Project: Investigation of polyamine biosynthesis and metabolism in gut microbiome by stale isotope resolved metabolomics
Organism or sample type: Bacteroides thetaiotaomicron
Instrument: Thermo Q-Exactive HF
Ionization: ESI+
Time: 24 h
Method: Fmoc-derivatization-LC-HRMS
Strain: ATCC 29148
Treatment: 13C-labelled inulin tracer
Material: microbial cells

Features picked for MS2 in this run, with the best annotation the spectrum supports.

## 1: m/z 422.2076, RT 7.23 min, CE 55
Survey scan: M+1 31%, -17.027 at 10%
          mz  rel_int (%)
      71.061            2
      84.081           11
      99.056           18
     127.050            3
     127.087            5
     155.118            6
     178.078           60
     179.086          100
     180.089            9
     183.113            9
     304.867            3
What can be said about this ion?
Ion formula probably C24H28N3O4+. This ion alone may not settle the call.

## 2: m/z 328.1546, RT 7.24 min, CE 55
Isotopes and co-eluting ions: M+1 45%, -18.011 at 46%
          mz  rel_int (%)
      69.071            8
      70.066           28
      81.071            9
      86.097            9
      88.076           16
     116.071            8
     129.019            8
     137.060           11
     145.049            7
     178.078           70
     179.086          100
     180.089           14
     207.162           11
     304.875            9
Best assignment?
Fragment formulas: 179.086 C14H11+, 137.060 C8H9O2+, 88.076 C4H10NO+, 70.066 C4H8N+. Ion C19H22NO4+, likely [M+H]+ of C19H21NO4; structure open.
Chance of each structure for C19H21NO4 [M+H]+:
  CC(O)C(CO)NC(=O)OCC1c2ccccc2-c2ccccc21 45%
  9H-fluoren-9-ylmethyl N,N-bis(2-hydroxyethyl)carbamate, O=C(OCC1c2ccccc2-c2ccccc21)N(CCO)CCO 21%
  something else 34%

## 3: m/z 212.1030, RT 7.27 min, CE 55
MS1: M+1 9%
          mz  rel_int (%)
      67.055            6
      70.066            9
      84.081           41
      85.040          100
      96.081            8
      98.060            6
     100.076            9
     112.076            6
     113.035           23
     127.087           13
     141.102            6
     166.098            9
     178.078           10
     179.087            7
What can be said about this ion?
The ion is C9H14N3O3+.

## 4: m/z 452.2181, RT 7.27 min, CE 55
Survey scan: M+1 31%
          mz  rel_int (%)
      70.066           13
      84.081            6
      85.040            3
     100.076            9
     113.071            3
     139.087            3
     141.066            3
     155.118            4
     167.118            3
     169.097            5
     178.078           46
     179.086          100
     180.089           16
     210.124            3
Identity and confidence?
The ion is C25H30N3O5+. This ion alone may not settle the call.

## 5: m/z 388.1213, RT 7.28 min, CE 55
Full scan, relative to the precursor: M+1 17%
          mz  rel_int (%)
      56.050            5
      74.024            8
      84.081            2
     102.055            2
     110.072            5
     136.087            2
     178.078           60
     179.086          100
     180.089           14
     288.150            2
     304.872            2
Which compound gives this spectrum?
Fragments: 179.086 C14H11+, 74.024 C2H4NO2+. The ion is C20H22NO5S+.

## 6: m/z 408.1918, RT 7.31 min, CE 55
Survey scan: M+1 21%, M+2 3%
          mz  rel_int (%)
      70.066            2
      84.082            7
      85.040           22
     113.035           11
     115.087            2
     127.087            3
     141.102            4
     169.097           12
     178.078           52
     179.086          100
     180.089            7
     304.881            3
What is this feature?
Ion C23H26N3O4+, likely [M+H]+ of C23H25N3O4; structure open.
Chance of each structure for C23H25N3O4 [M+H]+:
  O=C1CNC(=O)C(CCCCNC(=O)OCC2c3ccccc3-c3ccccc32)N1 42%
  something else 58%

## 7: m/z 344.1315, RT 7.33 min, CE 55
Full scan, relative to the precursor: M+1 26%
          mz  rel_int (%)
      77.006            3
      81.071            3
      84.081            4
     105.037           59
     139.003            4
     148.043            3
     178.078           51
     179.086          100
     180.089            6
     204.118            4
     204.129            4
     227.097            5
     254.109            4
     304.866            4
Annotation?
Main product ions: 179.086 C14H11+, 105.037 C4H9OS+. The ion is C19H22NO3S+.

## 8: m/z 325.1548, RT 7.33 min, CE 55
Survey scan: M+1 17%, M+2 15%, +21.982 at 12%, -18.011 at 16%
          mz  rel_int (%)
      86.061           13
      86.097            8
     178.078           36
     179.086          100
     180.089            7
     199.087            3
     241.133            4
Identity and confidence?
Fragment formulas: 179.086 C14H11+, 86.097 C5H12N+, 86.061 C4H8NO+. Ion C19H21N2O3+, likely [M+H]+ of C19H20N2O3; structure open. Likely class: Fluorenes.

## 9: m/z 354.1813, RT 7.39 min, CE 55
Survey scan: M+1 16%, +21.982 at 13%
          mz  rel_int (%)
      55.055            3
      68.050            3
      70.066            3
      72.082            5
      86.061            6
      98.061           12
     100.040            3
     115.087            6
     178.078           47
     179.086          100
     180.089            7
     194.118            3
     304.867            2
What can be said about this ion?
Ion formula probably C20H24N3O3+.
Chance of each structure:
  9H-fluoren-9-ylmethyl N-(4-isocyanatobutyl)carbamate, O=C=NCCCCNC(=O)OCC1c2ccccc2-c2ccccc21 as [M+NH4]+ 12%
  NC(=O)NCCCCNC(=O)OCC1c2ccccc2-c2ccccc21 as [M+H]+ (in silico) 7%
  something else 81%

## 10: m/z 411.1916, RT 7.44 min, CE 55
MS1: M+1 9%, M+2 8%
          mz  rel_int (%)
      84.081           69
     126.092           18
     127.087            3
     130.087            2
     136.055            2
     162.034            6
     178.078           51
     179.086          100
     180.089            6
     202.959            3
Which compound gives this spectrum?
Ion C23H27N2O5+, likely [M+H]+ of C23H26N2O5; structure open.
Chance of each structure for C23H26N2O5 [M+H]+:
  CC(=O)NCCCCC(NC(=O)OCC1c2ccccc2-c2ccccc21)C(=O)O 26%
  CC(=O)NC(CCCCNC(=O)OCC1c2ccccc2-c2ccccc21)C(=O)O (in silico) 9%
  something else 65%

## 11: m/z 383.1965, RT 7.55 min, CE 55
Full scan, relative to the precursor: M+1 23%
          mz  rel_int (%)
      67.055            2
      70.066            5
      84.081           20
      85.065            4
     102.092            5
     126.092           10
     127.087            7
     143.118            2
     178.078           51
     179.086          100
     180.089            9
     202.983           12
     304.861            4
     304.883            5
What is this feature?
Ion C22H27N2O4+, likely [M+H]+ of C22H26N2O4; structure open.

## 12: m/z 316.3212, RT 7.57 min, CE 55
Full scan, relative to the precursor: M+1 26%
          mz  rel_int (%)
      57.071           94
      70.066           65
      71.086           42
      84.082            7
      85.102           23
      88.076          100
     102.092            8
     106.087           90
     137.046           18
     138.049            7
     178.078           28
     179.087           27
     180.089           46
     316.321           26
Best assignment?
The ion is C19H42NO2+.

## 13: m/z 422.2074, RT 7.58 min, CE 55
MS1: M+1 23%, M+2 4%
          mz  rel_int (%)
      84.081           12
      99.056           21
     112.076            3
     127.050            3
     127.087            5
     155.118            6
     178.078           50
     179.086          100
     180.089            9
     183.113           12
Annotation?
Best formula C24H27N3O4 as [M+H]+; not identified further.

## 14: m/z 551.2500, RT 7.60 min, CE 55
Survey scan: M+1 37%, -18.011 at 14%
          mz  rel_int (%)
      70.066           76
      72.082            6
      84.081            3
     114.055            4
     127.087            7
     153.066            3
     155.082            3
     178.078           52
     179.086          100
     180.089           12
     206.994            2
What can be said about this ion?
The ion is C29H35N4O7+. Likely class: Polypeptides.

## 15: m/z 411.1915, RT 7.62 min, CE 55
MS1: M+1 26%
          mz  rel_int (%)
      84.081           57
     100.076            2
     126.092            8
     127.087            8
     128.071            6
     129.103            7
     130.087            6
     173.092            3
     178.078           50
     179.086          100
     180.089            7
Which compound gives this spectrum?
Main product ions: 179.086 C14H11+, 127.087 C6H11N2O+, 126.092 C7H12NO+, 84.081 C5H10N+. Ion C23H27N2O5+, likely [M+H]+ of C23H26N2O5; structure open. Likely class: Fluorenes.
Chance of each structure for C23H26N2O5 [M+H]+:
  CC(=O)NCCCCC(NC(=O)OCC1c2ccccc2-c2ccccc21)C(=O)O 26%
  CC(=O)NC(CCCCNC(=O)OCC1c2ccccc2-c2ccccc21)C(=O)O (in silico) 9%
  something else 65%

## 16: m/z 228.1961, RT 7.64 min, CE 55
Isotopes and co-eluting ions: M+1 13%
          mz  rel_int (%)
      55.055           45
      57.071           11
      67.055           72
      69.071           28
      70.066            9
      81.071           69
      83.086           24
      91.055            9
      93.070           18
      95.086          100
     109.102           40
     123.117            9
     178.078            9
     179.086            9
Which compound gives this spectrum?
Fragment formulas: 95.086 C7H11+, 81.071 C6H9+, 67.055 C5H7+. The ion is C13H26NO2+.

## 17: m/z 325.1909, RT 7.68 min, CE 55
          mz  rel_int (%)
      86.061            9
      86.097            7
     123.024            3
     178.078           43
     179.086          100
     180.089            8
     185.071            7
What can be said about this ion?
The ion is C20H25N2O2+. Likely class: Fluorenes.

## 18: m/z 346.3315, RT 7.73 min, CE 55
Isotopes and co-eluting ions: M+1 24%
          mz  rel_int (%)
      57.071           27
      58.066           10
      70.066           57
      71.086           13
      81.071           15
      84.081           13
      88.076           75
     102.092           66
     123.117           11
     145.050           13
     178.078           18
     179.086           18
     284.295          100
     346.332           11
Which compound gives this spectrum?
The ion is C20H44NO3+.
Chance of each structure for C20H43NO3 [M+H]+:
  2-[2-(2-hydroxyethoxy)ethyl-tetradecylamino]ethanol, CCCCCCCCCCCCCCN(CCO)CCOCCO 53%
  something else 47%

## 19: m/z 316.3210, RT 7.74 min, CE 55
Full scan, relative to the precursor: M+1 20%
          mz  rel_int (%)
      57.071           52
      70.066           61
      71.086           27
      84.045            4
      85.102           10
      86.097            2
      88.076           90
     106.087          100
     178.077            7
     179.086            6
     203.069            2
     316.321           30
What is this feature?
Assigned ions: 85.102 C6H13+, 71.086 C5H11+, 57.071 C4H9+. The ion is C19H42NO2+.

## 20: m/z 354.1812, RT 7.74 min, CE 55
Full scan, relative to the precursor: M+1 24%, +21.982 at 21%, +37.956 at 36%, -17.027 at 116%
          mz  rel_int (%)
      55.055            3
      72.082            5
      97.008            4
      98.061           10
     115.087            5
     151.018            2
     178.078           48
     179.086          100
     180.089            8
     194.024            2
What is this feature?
Ion formula probably C20H24N3O3+.
Chance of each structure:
  9H-fluoren-9-ylmethyl N-(4-isocyanatobutyl)carbamate, O=C=NCCCCNC(=O)OCC1c2ccccc2-c2ccccc21 as [M+NH4]+ 12%
  NC(=O)NCCCCNC(=O)OCC1c2ccccc2-c2ccccc21 as [M+H]+ (in silico) 7%
  something else 81%

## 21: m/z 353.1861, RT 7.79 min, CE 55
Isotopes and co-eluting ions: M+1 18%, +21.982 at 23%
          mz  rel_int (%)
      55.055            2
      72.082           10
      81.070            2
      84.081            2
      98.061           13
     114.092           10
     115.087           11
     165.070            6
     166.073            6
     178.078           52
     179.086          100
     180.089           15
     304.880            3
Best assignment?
Peaks explained: 179.086 C14H11+, 98.061 C5H8NO+. Ion C21H25N2O3+, likely [M+H]+ of C21H24N2O3; structure open.
Chance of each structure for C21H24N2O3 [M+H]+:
  CC(=O)NCCCCNC(=O)OCC1c2ccccc2-c2ccccc21 (in silico) 22%
  something else 78%

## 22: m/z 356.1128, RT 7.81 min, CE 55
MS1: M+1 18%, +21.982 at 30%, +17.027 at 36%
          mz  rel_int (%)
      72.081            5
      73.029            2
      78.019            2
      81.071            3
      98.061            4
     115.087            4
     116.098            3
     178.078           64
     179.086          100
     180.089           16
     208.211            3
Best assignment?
Ion formula probably C19H18NO6+.

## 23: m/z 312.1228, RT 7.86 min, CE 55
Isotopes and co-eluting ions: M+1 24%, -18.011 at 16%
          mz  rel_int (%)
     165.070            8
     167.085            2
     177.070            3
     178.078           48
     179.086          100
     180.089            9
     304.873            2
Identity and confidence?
The ion is C18H18NO4+.

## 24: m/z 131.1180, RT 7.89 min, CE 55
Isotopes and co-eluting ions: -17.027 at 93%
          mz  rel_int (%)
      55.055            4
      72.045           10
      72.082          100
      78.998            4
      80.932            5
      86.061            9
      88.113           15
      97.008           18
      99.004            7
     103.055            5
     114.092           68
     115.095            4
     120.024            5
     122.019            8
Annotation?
Ion C6H15N2O+, likely [M+H]+ of C6H14N2O; structure open. Likely class: Carboximidic acids and derivatives.
Chance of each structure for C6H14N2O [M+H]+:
  N-acetylputrescine, CC(=O)NCCCCN 22%
  something else 78%

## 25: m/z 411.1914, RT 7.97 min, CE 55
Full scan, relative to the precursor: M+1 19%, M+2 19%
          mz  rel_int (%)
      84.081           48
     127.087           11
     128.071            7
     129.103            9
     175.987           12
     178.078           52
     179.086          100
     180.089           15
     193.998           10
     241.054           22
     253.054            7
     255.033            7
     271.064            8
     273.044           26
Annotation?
Fragment formulas: 179.086 C14H11+, 84.081 C5H10N+. Ion C23H27N2O5+, likely [M+H]+ of C23H26N2O5; structure open. Likely class: Fluorenes.
Chance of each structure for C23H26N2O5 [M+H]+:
  CC(=O)NCCCCC(NC(=O)OCC1c2ccccc2-c2ccccc21)C(=O)O 26%
  CC(=O)NC(CCCCNC(=O)OCC1c2ccccc2-c2ccccc21)C(=O)O (in silico) 9%
  something else 65%

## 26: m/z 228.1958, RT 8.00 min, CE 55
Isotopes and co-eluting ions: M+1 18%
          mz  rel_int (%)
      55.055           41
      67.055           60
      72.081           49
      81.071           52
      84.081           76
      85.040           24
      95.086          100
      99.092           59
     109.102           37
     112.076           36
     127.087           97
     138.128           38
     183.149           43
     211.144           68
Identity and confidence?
Assigned ions: 95.086 C7H11+, 81.071 C6H9+, 67.055 C5H7+, 55.055 C4H7+. The ion is C13H26NO2+.

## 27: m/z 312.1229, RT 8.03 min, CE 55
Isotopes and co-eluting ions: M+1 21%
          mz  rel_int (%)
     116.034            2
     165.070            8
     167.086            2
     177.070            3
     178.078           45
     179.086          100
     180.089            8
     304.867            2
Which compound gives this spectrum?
Fragments: 179.086 C14H11+, 165.070 C13H9+. The ion is C18H18NO4+.

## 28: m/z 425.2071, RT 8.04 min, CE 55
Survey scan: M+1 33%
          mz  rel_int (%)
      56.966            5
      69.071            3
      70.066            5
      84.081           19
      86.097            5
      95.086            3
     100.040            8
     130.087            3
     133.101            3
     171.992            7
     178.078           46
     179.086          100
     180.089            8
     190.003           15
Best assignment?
Ion C24H29N2O5+, likely [M+H]+ of C24H28N2O5; structure open.

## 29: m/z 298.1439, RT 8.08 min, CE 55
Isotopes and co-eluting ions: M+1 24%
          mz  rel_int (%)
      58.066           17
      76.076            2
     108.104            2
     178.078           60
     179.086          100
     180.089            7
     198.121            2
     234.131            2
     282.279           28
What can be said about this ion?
Main product ions: 179.086 C14H11+, 58.066 C3H8N+. The ion is C18H20NO3+.
Chance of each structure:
  9H-fluoren-9-ylmethyl N-(1-hydroxypropan-2-yl)carbamate, CC(CO)NC(=O)OCC1c2ccccc2-c2ccccc21 as [M+H]+ 13%
  9H-fluoren-9-ylmethyl prop-2-enyl carbonate, C=CCOC(=O)OCC1c2ccccc2-c2ccccc21 as [M+NH4]+ 8%
  something else 79%

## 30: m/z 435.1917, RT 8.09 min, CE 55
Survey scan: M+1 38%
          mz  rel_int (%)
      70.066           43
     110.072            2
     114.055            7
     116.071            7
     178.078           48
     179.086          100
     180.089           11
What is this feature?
The ion is C25H27N2O5+.

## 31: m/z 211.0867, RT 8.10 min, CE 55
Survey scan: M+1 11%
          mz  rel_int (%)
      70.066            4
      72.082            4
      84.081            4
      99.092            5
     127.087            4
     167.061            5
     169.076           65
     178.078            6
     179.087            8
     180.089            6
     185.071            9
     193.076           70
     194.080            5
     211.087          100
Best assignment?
C13H10N2O, [M+H]+: 1-acetyl beta carboline or an isomer (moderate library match). CC(=O)c1nccc2c1[nH]c1ccccc12

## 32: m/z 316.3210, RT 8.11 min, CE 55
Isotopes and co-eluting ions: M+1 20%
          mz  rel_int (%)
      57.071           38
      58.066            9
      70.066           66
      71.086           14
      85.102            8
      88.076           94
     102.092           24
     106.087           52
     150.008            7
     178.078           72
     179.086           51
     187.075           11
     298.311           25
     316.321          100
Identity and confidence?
The ion is C19H42NO2+.

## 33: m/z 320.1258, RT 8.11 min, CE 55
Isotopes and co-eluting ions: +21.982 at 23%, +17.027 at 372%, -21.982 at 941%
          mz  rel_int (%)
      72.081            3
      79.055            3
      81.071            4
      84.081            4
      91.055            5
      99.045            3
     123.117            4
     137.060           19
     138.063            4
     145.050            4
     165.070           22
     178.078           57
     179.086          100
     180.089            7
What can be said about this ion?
The ion is C18H19NNaO3+. This ion alone may not settle the call.
